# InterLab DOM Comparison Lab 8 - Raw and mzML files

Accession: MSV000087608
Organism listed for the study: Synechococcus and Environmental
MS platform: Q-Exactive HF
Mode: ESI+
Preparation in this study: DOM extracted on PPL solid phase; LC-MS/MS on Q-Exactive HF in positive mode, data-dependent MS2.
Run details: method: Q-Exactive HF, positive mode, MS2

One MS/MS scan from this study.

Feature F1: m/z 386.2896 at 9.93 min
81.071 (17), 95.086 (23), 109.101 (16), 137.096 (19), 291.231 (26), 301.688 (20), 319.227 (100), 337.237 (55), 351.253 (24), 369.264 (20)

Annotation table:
F1 (386.2896): Ion C21H40NO5+, likely [M+NH4]+ of C21H36O5; structure open.
Annotated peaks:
- 81.071 C6H9+
- 95.086 C7H11+
- 109.101 C8H13+
- 137.096 C9H13O+
- 319.227 C20H31O3+
- 351.253 C21H35O4+
- 369.264 C21H37O5+
